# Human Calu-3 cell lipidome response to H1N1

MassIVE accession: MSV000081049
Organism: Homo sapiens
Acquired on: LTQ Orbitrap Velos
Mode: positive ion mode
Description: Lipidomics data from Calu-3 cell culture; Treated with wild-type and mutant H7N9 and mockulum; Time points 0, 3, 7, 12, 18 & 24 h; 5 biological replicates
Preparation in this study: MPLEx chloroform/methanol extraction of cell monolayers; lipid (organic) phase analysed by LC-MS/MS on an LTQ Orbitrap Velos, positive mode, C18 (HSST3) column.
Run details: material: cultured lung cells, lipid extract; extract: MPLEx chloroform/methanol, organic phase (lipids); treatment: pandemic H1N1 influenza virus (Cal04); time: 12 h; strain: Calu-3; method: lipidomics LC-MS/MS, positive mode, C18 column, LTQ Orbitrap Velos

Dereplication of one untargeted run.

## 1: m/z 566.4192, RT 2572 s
#1 95.0857|239
#2 104.1071|4792 <C5H14NO+>
#3 155.0103|415 <C3H8O5P+>
#4 184.0731|933 <C5H15NO4P+>
#5 394.4042|915 <C26H52NO+>
#6 425.3991|9999 <C27H53O3+>
What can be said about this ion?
Ion formula C29H61NO7P+; adduct and structure open. Estimated probability 1.00.

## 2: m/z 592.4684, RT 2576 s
#1 104.1070|9999 <C5H14NO+>
#2 124.9997|337
#3 184.0730|1798 <C5H15NO4P+>
#4 451.4139|626 <C29H55O3+>
#5 592.4689|3964 <C32H67NO6P+ (precursor)>
What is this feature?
Lipid LPC O-24:1 (C32H66NO6P, [M+H]+); chains and positions are not fixed. Estimated probability 0.93.

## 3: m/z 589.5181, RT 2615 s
#1 91.0541|840 <C7H7+>
#2 93.0700|2311 <C7H9+>
#3 95.0856|9999 <C7H11+>
#4 97.1012|2102 <C7H13+>
#5 105.0699|549 <C8H9+>
#6 107.0856|1832 <C8H11+>
#7 109.1012|4870 <C8H13+>
#8 111.1168|799 <C8H15+>
#9 119.0855|646 <C9H11+>
#10 121.1012|2651 <C9H13+>
#11 123.1167|2636 <C9H15+>
#12 133.1011|1003 <C10H13+>
#13 135.1167|2086 <C10H15+>
#14 137.1323|1274 <C10H17+>
#15 147.1163|737 <C11H15+>
#16 149.1325|1023 <C11H17+>
#17 151.1480|558 <C11H19+>
#18 161.1324|446 <C12H17+>
#19 163.1486|549 <C12H19+>
#20 175.1479|445 <C13H19+>
#21 546.3616|480
#22 589.5186|1361 <C38H69O4+ (precursor)>
Annotation?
Ion formula probably C38H69O4+.

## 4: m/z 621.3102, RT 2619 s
#1 147.1166|292 <C11H15+>
#2 159.0799|253 <C11H11O+>
#3 193.0403|287
#4 213.1619|557
#5 215.1428|978 <C15H19O+>
#6 223.0513|1323 <C11H12O3P+>
#7 241.1934|217
#8 243.1719|518
#9 244.9976|220 <C5H11O7P2+>
#10 271.2054|2002 <C19H27O+>
#11 279.1140|2131 <C15H20O3P+>
#12 295.1063|201 <C8H25O7P2+>
#13 297.1251|220 <C15H22O4P+>
#14 335.1778|1221
#15 339.2895|194 <C21H39O3+>
#16 377.0901|207 <C15H23O7P2+>
#17 397.0576|182
#18 433.1531|2336 <C19H31O7P2+>
#19 453.1225|1540 <C21H27O7P2+>
#20 509.1849|3103 <C25H35O7P2+>
#21 565.2458|604 <C29H43O7P2+ (loss of C4H8)>
#22 621.3091|9999 <C33H51O7P2+ (precursor)>
Best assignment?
Likely formula C33H50O7P2 ([M+H]+, ion C33H51O7P2+). Class: Benzene and substituted derivatives. Estimated probability 0.96.
Ranked candidates for C33H50O7P2 [M+H]+: CC(C)(C)c1ccc(OP2OCC3(CO2)COP(=O)(Oc2ccc(C(C)(C)C)cc2C(C)(C)C)OC3)c(C(C)(C)C)c1 0.30; CC(C)(C)c1ccc(OP2(=O)OCC3(CO2)COP(=O)(c2ccc(C(C)(C)C)cc2C(C)(C)C)OC3)c(C(C)(C)C)c1 (in silico) 0.04; not listed 0.66

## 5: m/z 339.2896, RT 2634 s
#1 93.0699|392 <C7H9+>
#2 95.0856|1366 <C7H11+>
#3 97.0648|233 <C6H9O+>
#4 97.1012|1112 <C7H13+>
#5 107.0855|464 <C8H11+>
#6 109.1012|986 <C8H13+>
#7 111.0805|279 <C7H11O+>
#8 111.1168|492 <C8H15+>
#9 121.1011|1211 <C9H13+>
#10 123.1166|355 <C9H15+>
#11 125.0962|208 <C8H13O+>
#12 135.1167|1212 <C10H15+>
#13 137.1322|127 <C10H17+>
#14 139.1117|215 <C9H15O+>
#15 149.1323|622 <C11H17+>
#16 151.1480|154 <C11H19+>
#17 153.1272|192 <C10H17O+>
#18 163.1479|367 <C12H19+>
#19 177.1634|129 <C13H21+>
#20 247.2415|493 <C18H31+ (loss of C3H8O3)>
#21 265.2521|603 <C18H33O+ (loss of C3H6O2)>
#22 339.2889|9999 <C21H39O3+ (precursor)>
What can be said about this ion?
Ion formula C21H39O3+; adduct and structure open. Estimated probability 1.00.

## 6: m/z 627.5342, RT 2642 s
#1 91.0543|1753 <C7H7+>
#2 93.0699|6220 <C7H9+>
#3 95.0856|9999 <C7H11+>
#4 97.1012|3498 <C7H13+>
#5 105.0698|1268 <C8H9+>
#6 107.0855|4824 <C8H11+>
#7 109.1012|6703 <C8H13+>
#8 111.1168|1429 <C8H15+>
#9 119.0856|1481 <C9H11+>
#10 121.1012|8940 <C9H13+>
#11 123.1166|2440 <C9H15+>
#12 131.0851|1682 <C10H11+>
#13 133.1010|1754 <C10H13+>
#14 135.1167|6376 <C10H15+>
#15 147.1168|1329 <C11H15+>
#16 149.1323|2937 <C11H17+>
#17 163.1479|2571 <C12H19+>
#18 173.1322|1107 <C13H17+>
#19 247.2425|1383 <C18H31+>
#20 265.2522|2646 <C18H33O+>
#21 339.2889|5395 <C21H39O3+>
#22 627.5326|7890 <C41H71O4+ (precursor)>
Which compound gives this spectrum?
Likely formula C41H72O5 ([M+H-H2O]+, ion C41H71O4+). Class: Glycerolipids. Estimated probability 0.99.

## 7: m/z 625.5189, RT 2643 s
#1 91.0543|1427 <C7H7+>
#2 93.0699|1182 <C7H9+>
#3 95.0857|2588 <C7H11+>
#4 97.1014|663 <C7H13+>
#5 105.0699|1041 <C8H9+>
#6 107.0856|1307 <C8H11+>
#7 109.1013|1454 <C8H13+>
#8 111.1168|696 <C8H15+>
#9 117.0698|659 <C9H9+>
#10 119.0857|1908 <C9H11+>
#11 121.1012|1979 <C9H13+>
#12 131.0853|929 <C10H11+>
#13 133.1010|1748 <C10H13+>
#14 135.1170|1359 <C10H15+>
#15 147.1166|690 <C11H15+>
#16 149.1324|978 <C11H17+>
#17 203.1792|2348 <C15H23+>
#18 265.2522|1629 <C18H33O+>
#19 339.2891|9999 <C21H39O3+>
#20 341.3041|737 <C21H41O3+>
#21 360.9713|1042
#22 625.5182|8412 <C41H69O4+ (precursor)>
What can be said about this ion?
Likely formula C41H70O5 ([M+H-H2O]+, ion C41H69O4+). Estimated probability 0.98.

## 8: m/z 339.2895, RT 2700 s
#1 91.0545|525 <C7H7+>
#2 93.0700|3361 <C7H9+>
#3 95.0856|8905 <C7H11+>
#4 97.0649|1593 <C6H9O+>
#5 97.1013|6415 <C7H13+>
#6 107.0856|3613 <C8H11+>
#7 109.1013|5493 <C8H13+>
#8 111.0804|1471 <C7H11O+>
#9 111.1168|2419 <C8H15+>
#10 121.1012|6884 <C9H13+>
#11 123.1168|1479 <C9H15+>
#12 125.0961|866 <C8H13O+>
#13 135.1168|5927 <C10H15+>
#14 139.1117|1003 <C9H15O+>
#15 149.1324|2497 <C11H17+>
#16 151.1480|486 <C11H19+>
#17 153.1271|682 <C10H17O+>
#18 163.1483|1214 <C12H19+>
#19 177.1635|554 <C13H21+>
#20 247.2419|906 <C18H31+ (loss of C3H8O3)>
#21 265.2526|831 <C18H33O+ (loss of C3H6O2)>
#22 339.2892|9999 <C21H39O3+ (precursor)>
What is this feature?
Ion formula C21H39O3+; adduct and structure open. Estimated probability 1.00.

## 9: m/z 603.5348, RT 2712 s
#1 93.0701|1000 <C7H9+>
#2 95.0857|6098 <C7H11+>
#3 97.1014|2959 <C7H13+>
#4 107.0857|1056 <C8H11+>
#5 109.1013|4174 <C8H13+>
#6 111.0808|280 <C7H11O+>
#7 111.1169|1243 <C8H15+>
#8 113.0961|537 <C7H13O+>
#9 121.1013|3278 <C9H13+>
#10 123.1169|1726 <C9H15+>
#11 125.1327|252 <C9H17+>
#12 135.1169|2878 <C10H15+>
#13 137.1325|698 <C10H17+>
#14 149.1325|1741 <C11H17+>
#15 151.1482|699 <C11H19+>
#16 163.1481|1022 <C12H19+>
#17 165.1638|585 <C12H21+>
#18 177.1637|500 <C13H21+>
#19 191.1792|278 <C14H23+>
#20 247.2421|1398 <C18H31+>
#21 265.2525|3930 <C18H33O+>
#22 603.5343|9999 <C39H71O4+ (precursor)>
Identity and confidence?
Likely formula C39H72O5 ([M+H-H2O]+, ion C39H71O4+). Estimated probability 0.96.

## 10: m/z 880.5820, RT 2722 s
#1 102.9904|545
#2 108.9417|518
#3 184.0730|9999 <C5H15NO4P+>
#4 286.9905|3650
#5 323.8985|590
#6 399.8467|561
#7 431.6942|607
#8 538.5150|1760
#9 577.4829|835 <C36H65O5+>
Annotation?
PC 44:11, C52H82NO8P, [M+H]+; phosphatidylcholine by its class-specific fragments.

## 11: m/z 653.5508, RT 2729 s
#1 91.0543|976 <C7H7+>
#2 93.0699|820 <C7H9+>
#3 95.0856|1562 <C7H11+>
#4 97.1013|631 <C7H13+>
#5 105.0699|832 <C8H9+>
#6 107.0855|645 <C8H11+>
#7 109.1012|1133 <C8H13+>
#8 117.0699|408 <C9H9+>
#9 119.0855|1095 <C9H11+>
#10 121.1011|948 <C9H13+>
#11 123.1168|477 <C9H15+>
#12 131.0855|564 <C10H11+>
#13 133.1012|762 <C10H13+>
#14 135.1167|843 <C10H15+>
#15 145.1011|358 <C11H13+>
#16 147.1166|363 <C11H15+>
#17 149.1324|450 <C11H17+>
#18 161.1321|300 <C12H17+>
#19 203.1792|793 <C15H23+>
#20 265.2521|1131 <C18H33O+>
#21 529.4774|359
#22 653.5477|9999 <C43H73O4+ (precursor)>
What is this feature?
Ion formula C43H73O4+; adduct and structure open. Class: Glycerolipids. Estimated probability 0.98.

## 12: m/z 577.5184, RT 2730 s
#1 93.0702|519 <C7H9+>
#2 95.0856|5112 <C7H11+>
#3 97.1013|2236 <C7H13+>
#4 107.0857|594 <C8H11+>
#5 109.1013|3379 <C8H13+>
#6 111.0810|182
#7 111.1169|1100 <C8H15+>
#8 121.1012|1949 <C9H13+>
#9 123.1169|1556 <C9H15+>
#10 125.1323|291 <C9H17+>
#11 135.1168|2158 <C10H15+>
#12 137.1325|820 <C10H17+>
#13 149.1325|1053 <C11H17+>
#14 151.1482|456 <C11H19+>
#15 153.1274|352 <C10H17O+>
#16 163.1475|269 <C12H19+>
#17 165.1637|424 <C12H21+>
#18 177.1623|195
#19 239.2366|1189 <C16H31O+>
#20 247.2418|845 <C18H31+>
#21 265.2522|2196 <C18H33O+>
#22 577.5187|9999 <C37H69O4+ (precursor)>
Annotation?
Ion formula C37H69O4+; adduct and structure open. Class: Glycerolipids. Estimated probability 1.00.

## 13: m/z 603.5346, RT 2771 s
#1 93.0701|1091 <C7H9+>
#2 95.0857|5727 <C7H11+>
#3 97.1013|2885 <C7H13+>
#4 107.0856|1048 <C8H11+>
#5 109.1013|3547 <C8H13+>
#6 111.0808|247 <C7H11O+>
#7 111.1169|1587 <C8H15+>
#8 121.1012|3352 <C9H13+>
#9 123.1169|1460 <C9H15+>
#10 125.1324|262 <C9H17+>
#11 135.1169|3401 <C10H15+>
#12 137.1325|648 <C10H17+>
#13 149.1324|1743 <C11H17+>
#14 151.1481|657 <C11H19+>
#15 153.1276|438 <C10H17O+>
#16 163.1480|799 <C12H19+>
#17 165.1639|643 <C12H21+>
#18 177.1636|333 <C13H21+>
#19 191.1799|300 <C14H23+>
#20 247.2422|1782 <C18H31+>
#21 265.2525|3962 <C18H33O+>
#22 603.5342|9999 <C39H71O4+ (precursor)>
What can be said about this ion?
Likely formula C39H72O5 ([M+H-H2O]+, ion C39H71O4+). Class: Glycerolipids. Estimated probability 0.96.

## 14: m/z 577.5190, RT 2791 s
#1 93.0700|327 <C7H9+>
#2 95.0856|5395 <C7H11+>
#3 97.1012|2151 <C7H13+>
#4 107.0856|368 <C8H11+>
#5 109.1012|3672 <C8H13+>
#6 111.1168|1016 <C8H15+>
#7 113.0960|244 <C7H13O+>
#8 121.1011|1289 <C9H13+>
#9 123.1167|1727 <C9H15+>
#10 125.1323|374 <C9H17+>
#11 135.1166|1301 <C10H15+>
#12 137.1323|716 <C10H17+>
#13 149.1323|856 <C11H17+>
#14 151.1480|638 <C11H19+>
#15 163.1478|358 <C12H19+>
#16 165.1637|471 <C12H21+>
#17 177.1635|230 <C13H21+>
#18 221.2266|180
#19 239.2364|1258 <C16H31O+>
#20 247.2417|778 <C18H31+>
#21 265.2520|1930 <C18H33O+>
#22 577.5181|9999 <C37H69O4+ (precursor)>
Best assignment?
Ion formula C37H69O4+; adduct and structure open. Class: Glycerolipids. Estimated probability 1.00.

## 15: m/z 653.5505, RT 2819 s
#1 91.0544|6630 <C7H7+>
#2 93.0700|4682 <C7H9+>
#3 95.0857|9999 <C7H11+>
#4 97.1013|3838 <C7H13+>
#5 105.0700|5263 <C8H9+>
#6 107.0857|3117 <C8H11+>
#7 109.1013|6967 <C8H13+>
#8 117.0700|3984 <C9H9+>
#9 119.0856|5727 <C9H11+>
#10 121.1012|3440 <C9H13+>
#11 123.1169|2585 <C9H15+>
#12 131.0855|6113 <C10H11+>
#13 133.1011|4030 <C10H13+>
#14 135.1169|2124 <C10H15+>
#15 143.0856|1457 <C11H11+>
#16 145.1012|3908 <C11H13+>
#17 147.1167|1891 <C11H15+>
#18 159.1168|2496 <C12H15+>
#19 201.1637|1653 <C15H21+>
#20 331.1301|2472
#21 367.3208|2344 <C23H43O3+>
#22 653.5494|9189 <C43H73O4+ (precursor)>
Annotation?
Ion formula C43H73O4+; adduct and structure open. Class: Glycerolipids. Estimated probability 0.98.

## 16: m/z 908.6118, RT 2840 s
#1 137.8638|418
#2 148.9451|478
#3 160.0329|468
#4 184.0729|7431 <C5H15NO4P+>
#5 220.2561|462
#6 265.0089|560
#7 283.0185|9999
#8 286.9901|7670
#9 287.9926|1174
#10 322.0844|402
#11 410.2357|455
#12 441.7185|429
#13 455.3087|471
#14 464.3801|530
#15 482.2018|497
#16 528.4733|414
#17 586.7115|548
#18 782.7636|429
#19 889.5226|461
What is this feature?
phosphatidylcholine; PC 46:11; C54H86NO8P; [M+H]+.

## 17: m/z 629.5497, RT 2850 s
#1 91.0543|563 <C7H7+>
#2 93.0700|1692 <C7H9+>
#3 95.0857|7436 <C7H11+>
#4 97.1013|2357 <C7H13+>
#5 107.0857|1546 <C8H11+>
#6 109.1013|5068 <C8H13+>
#7 111.1168|1027 <C8H15+>
#8 119.0856|652 <C9H11+>
#9 121.1012|3742 <C9H13+>
#10 123.1169|2340 <C9H15+>
#11 133.1011|725 <C10H13+>
#12 135.1168|3249 <C10H15+>
#13 137.1323|963 <C10H17+>
#14 147.1168|673 <C11H15+>
#15 149.1325|1308 <C11H17+>
#16 163.1478|724 <C12H19+>
#17 175.1483|551 <C13H19+>
#18 177.1634|630 <C13H21+>
#19 247.2422|829 <C18H31+>
#20 265.2526|1941 <C18H33O+>
#21 291.2682|667 <C20H35O+>
#22 629.5500|9999 <C41H73O4+ (precursor)>
Identity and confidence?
Ion formula probably C41H73O4+.

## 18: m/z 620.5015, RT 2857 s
#1 104.1070|9999 <C5H14NO+>
#2 124.9997|341
#3 184.0730|1767 <C5H15NO4P+>
#4 620.5003|3701 <C34H71NO6P+ (precursor)>
What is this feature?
Lipid LPC O-26:1 (C34H70NO6P, [M+H]+); chains and positions are not fixed. Estimated probability 0.96.

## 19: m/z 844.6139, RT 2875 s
#1 252.2683|1323 <C17H34N+>
#2 256.2632|257
#3 264.2682|9999 <C18H34N+>
#4 282.2788|1330 <C18H36NO+>
#5 490.4976|247
#6 502.4977|386
#7 504.5132|640 <C34H66NO+>
#8 520.5081|763 <C34H66NO2+>
What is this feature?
Likely formula C46H87NO13 ([M+H-H2O]+, ion C46H86NO12+). Class: Sphingolipids. Estimated probability 0.98.

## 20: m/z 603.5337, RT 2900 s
#1 91.0544|541 <C7H7+>
#2 93.0700|2512 <C7H9+>
#3 95.0857|9999 <C7H11+>
#4 97.0649|519 <C6H9O+>
#5 97.1013|3393 <C7H13+>
#6 107.0856|2210 <C8H11+>
#7 109.1013|5712 <C8H13+>
#8 111.0802|408 <C7H11O+>
#9 111.1167|1243 <C8H15+>
#10 119.0858|554 <C9H11+>
#11 121.1012|4626 <C9H13+>
#12 123.1169|2199 <C9H15+>
#13 133.1011|630 <C10H13+>
#14 135.1168|3469 <C10H15+>
#15 137.1325|615 <C10H17+>
#16 149.1326|1503 <C11H17+>
#17 151.1476|376
#18 153.1273|518 <C10H17O+>
#19 163.1483|551 <C12H19+>
#20 247.2414|405 <C18H31+>
#21 265.2527|740 <C18H33O+>
#22 341.3041|411 <C21H41O3+>
What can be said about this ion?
Likely formula C39H72O5 ([M+H-H2O]+, ion C39H71O4+). Class: Glycerolipids. Estimated probability 0.94.

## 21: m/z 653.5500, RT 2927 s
#1 91.0544|4846 <C7H7+>
#2 93.0701|3403 <C7H9+>
#3 95.0857|6181 <C7H11+>
#4 97.1013|2198 <C7H13+>
#5 105.0700|3925 <C8H9+>
#6 107.0857|1782 <C8H11+>
#7 109.1013|3796 <C8H13+>
#8 111.1170|1109 <C8H15+>
#9 117.0699|1943 <C9H9+>
#10 119.0856|4545 <C9H11+>
#11 121.1013|1396 <C9H13+>
#12 123.1169|1817 <C9H15+>
#13 129.0699|1036 <C10H9+>
#14 131.0856|2649 <C10H11+>
#15 133.1012|3115 <C10H13+>
#16 137.1325|1135 <C10H17+>
#17 143.0858|1163 <C11H11+>
#18 145.1012|2062 <C11H13+>
#19 147.1168|1362 <C11H15+>
#20 203.1793|1775 <C15H23+>
#21 341.3050|1617 <C21H41O3+>
#22 653.5494|9999 <C43H73O4+ (precursor)>
Best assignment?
Ion formula C43H73O4+; adduct and structure open. Class: Glycerolipids. Estimated probability 0.98.

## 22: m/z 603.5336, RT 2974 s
#1 93.0699|1147 <C7H9+>
#2 95.0856|5966 <C7H11+>
#3 97.1013|2224 <C7H13+>
#4 107.0855|912 <C8H11+>
#5 109.1013|4062 <C8H13+>
#6 111.1169|1113 <C8H15+>
#7 121.1011|2124 <C9H13+>
#8 123.1169|2683 <C9H15+>
#9 133.1012|574 <C10H13+>
#10 135.1167|2126 <C10H15+>
#11 137.1325|950 <C10H17+>
#12 147.1165|492 <C11H15+>
#13 149.1323|1172 <C11H17+>
#14 151.1478|591 <C11H19+>
#15 161.1324|495 <C12H17+>
#16 163.1481|641 <C12H19+>
#17 175.1479|594 <C13H19+>
#18 247.2422|536 <C18H31+>
#19 263.2364|1324 <C18H31O+>
#20 265.2521|1537 <C18H33O+>
#21 267.2679|741 <C18H35O+>
#22 603.5342|9999 <C39H71O4+ (precursor)>
What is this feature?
Likely formula C39H72O5 ([M+H-H2O]+, ion C39H71O4+). Class: Glycerolipids. Estimated probability 0.92.

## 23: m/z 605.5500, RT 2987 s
#1 93.0699|1039 <C7H9+>
#2 95.0856|9999 <C7H11+>
#3 97.1012|4641 <C7H13+>
#4 107.0855|900 <C8H11+>
#5 109.1012|6547 <C8H13+>
#6 111.1169|1920 <C8H15+>
#7 121.1012|2352 <C9H13+>
#8 123.1168|3347 <C9H15+>
#9 125.1323|291
#10 135.1168|2052 <C10H15+>
#11 137.1324|1465 <C10H17+>
#12 149.1324|1323 <C11H17+>
#13 151.1480|709 <C11H19+>
#14 163.1480|540 <C12H19+>
#15 165.1642|466 <C12H21+>
#16 239.2363|636 <C16H31O+>
#17 247.2420|351
#18 265.2521|1160 <C18H33O+>
#19 267.2679|323
#20 275.2717|371
#21 293.2836|1279 <C20H37O+>
#22 605.5494|7890 <C39H73O4+ (precursor)>
Annotation?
Likely formula C39H74O5 ([M+H-H2O]+, ion C39H73O4+). Class: Glycerolipids. Estimated probability 0.93.

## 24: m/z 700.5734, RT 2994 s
#1 125.0002|203
#2 184.0731|2036
#3 252.2685|1002 <C17H34N+>
#4 264.2683|9999 <C18H34N+>
#5 282.2789|1322 <C18H36NO+>
What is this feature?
Head-group and chain ions give hexosylceramide: HexCer 18:1;O2/16:0, C40H77NO8, [M+H]+.

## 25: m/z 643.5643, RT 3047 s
#1 91.0543|3059 <C7H7+>
#2 93.0700|8417 <C7H9+>
#3 95.0856|9999 <C7H11+>
#4 97.1012|2702 <C7H13+>
#5 99.0805|729 <C6H11O+>
#6 105.0699|2307 <C8H9+>
#7 107.0856|5356 <C8H11+>
#8 109.1012|6376 <C8H13+>
#9 111.1168|1091 <C8H15+>
#10 119.0855|1628 <C9H11+>
#11 121.1012|5283 <C9H13+>
#12 123.1168|2654 <C9H15+>
#13 125.0961|801 <C8H13O+>
#14 131.0855|1227 <C10H11+>
#15 133.1011|1136 <C10H13+>
#16 135.1167|3364 <C10H15+>
#17 145.1011|1255 <C11H13+>
#18 147.1168|830 <C11H15+>
#19 149.1322|1169 <C11H17+>
#20 173.1322|907 <C13H17+>
#21 191.1791|1578 <C14H23+>
#22 643.5639|1575 <C42H75O4+ (precursor)>
What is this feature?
Ion formula probably C42H75O4+.
